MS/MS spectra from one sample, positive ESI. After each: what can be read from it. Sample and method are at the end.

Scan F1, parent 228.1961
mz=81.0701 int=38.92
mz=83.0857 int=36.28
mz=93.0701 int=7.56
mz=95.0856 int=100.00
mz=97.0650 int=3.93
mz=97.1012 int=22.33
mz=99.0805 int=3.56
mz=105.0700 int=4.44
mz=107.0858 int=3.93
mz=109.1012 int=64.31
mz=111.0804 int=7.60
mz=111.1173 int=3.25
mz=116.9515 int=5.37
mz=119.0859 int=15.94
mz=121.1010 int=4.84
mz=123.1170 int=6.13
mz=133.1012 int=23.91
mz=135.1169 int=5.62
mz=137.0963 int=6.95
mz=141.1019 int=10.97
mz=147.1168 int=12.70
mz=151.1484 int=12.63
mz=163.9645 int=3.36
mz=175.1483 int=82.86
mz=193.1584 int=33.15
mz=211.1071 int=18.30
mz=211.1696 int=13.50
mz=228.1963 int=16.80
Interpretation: Ion formula C13H26NO2+; adduct and structure open. Class: Fatty Acyls. Confidence 1.00. Retention 4.2 min.
Fragment ions: 81.0701 = C6H9+ (loss of C7H17NO2) | 83.0857 = C6H11+ (loss of C7H15NO2) | 93.0701 = C7H9+ (loss of C6H17NO2) | 95.0856 = C7H11+ (loss of C6H15NO2) | 97.1012 = C7H13+ (loss of C6H13NO2) | 105.0700 = C8H9+ (loss of C5H17NO2) | 109.1012 = C8H13+ (loss of C5H13NO2) | 111.0804 = C7H11O+ (loss of C6H15NO) | 119.0859 = C9H11+ (loss of C4H15NO2) | 121.1010 = C9H13+ (loss of C4H13NO2) | 123.1170 = C9H15+ (loss of C4H11NO2) | 133.1012 = C10H13+ (loss of C3H13NO2) | 135.1169 = C10H15+ (loss of C3H11NO2) | 147.1168 = C11H15+ (loss of C2H11NO2) | 151.1484 = C11H19+ (loss of C2H7NO2) | 175.1483 = C13H19+ (loss of 2 H2O + NH3) | 193.1584 = C13H21O+ (loss of H2O + NH3) | 211.1696 = C13H23O2+ (loss of NH3) | 228.1963 = precursor

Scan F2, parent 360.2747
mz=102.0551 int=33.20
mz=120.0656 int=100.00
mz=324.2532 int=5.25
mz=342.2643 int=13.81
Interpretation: C19H38NO5+; most likely C19H37NO5 as [M+H]+. No structure assigned. Confidence 0.99. Retention 4.2 min.
Structure candidates for C19H37NO5 [M+H]+, most likely first: CC(O)C(NC(=O)CCCCCCCCCCCCCCO)C(=O)O (in silico) (0.09) | CCCCCCCCCCCCC(O)CC(=O)NC(C(=O)O)C(C)O (in silico) (0.05) | 4-hydroxy-2-(3-hydroxypentadecanoylamino)butanoic acid, CCCCCCCCCCCCC(O)CC(=O)NC(CCO)C(=O)O (in silico) (0.03) | other (0.83)
Fragment ions: 102.0551 = C4H8NO2+ | 120.0656 = C4H10NO3+ | 324.2532 = C19H34NO3+ (loss of 2 H2O) | 342.2643 = C19H36NO4+ (loss of H2O)

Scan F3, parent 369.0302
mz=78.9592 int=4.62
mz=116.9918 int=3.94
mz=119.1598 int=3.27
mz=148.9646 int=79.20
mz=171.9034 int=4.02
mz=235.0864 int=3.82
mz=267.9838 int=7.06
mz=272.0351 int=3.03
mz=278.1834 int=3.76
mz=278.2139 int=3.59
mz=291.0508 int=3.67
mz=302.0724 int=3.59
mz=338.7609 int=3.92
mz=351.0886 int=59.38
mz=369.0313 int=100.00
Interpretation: Not annotated. Retention 4.1 min.

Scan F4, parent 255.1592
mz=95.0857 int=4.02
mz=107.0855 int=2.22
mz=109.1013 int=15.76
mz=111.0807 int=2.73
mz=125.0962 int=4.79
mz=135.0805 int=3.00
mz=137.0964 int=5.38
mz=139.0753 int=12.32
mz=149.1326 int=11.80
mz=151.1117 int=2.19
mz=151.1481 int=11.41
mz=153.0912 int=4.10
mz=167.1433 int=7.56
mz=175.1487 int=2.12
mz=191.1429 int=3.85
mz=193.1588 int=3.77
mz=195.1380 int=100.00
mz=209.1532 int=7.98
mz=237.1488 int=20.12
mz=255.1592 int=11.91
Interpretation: Ion formula C14H23O4+; adduct and structure open. Confidence 0.99. Retention 4.2 min.
Fragment ions: 95.0857 = C7H11+ (loss of C7H12O4) | 109.1013 = C8H13+ (loss of C6H10O4) | 125.0962 = C8H13O+ (loss of C6H10O3) | 137.0964 = C9H13O+ (loss of C5H10O3) | 139.0753 = C8H11O2+ (loss of C6H12O2) | 149.1326 = C11H17+ (loss of C3H6O4) | 151.1481 = C11H19+ (loss of C3H4O4) | 153.0912 = C9H13O2+ (loss of C5H10O2) | 167.1433 = C11H19O+ (loss of C3H4O3) | 195.1380 = C12H19O2+ (loss of C2H4O2) | 209.1532 = C13H21O2+ (loss of CH2O2) | 237.1488 = C14H21O3+ (loss of H2O) | 255.1592 = precursor

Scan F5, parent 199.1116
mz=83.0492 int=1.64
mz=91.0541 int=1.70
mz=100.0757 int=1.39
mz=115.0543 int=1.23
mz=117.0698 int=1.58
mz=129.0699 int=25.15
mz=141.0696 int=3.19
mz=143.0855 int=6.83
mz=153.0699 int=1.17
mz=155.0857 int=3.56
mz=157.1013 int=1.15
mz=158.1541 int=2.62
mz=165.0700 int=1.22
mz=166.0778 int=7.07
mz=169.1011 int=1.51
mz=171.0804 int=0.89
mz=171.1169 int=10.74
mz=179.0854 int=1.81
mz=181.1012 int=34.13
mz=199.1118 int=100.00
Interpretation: Ion formula C14H15O+; adduct and structure open. Confidence 1.00. Retention 4.1 min.
Fragment ions: 83.0492 = C5H7O+ (loss of C9H8) | 91.0541 = C7H7+ (loss of C7H8O) | 117.0698 = C9H9+ (loss of C5H6O) | 129.0699 = C10H9+ (loss of C4H6O) | 141.0696 = C11H9+ (loss of C3H6O) | 143.0855 = C11H11+ (loss of C3H4O) | 155.0857 = C12H11+ (loss of C2H4O) | 166.0778 = C13H10+• | 169.1011 = C13H13+ (loss of CH2O) | 171.1169 = C13H15+ (loss of CO) | 181.1012 = C14H13+ (loss of H2O) | 199.1118 = precursor

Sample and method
The study covers: Pseudomonas, Bacillus
MS platform: Q Exactive
Medium: LB agar
Time: 96 h
Study: Pseud Bac timecourse 2
MassIVE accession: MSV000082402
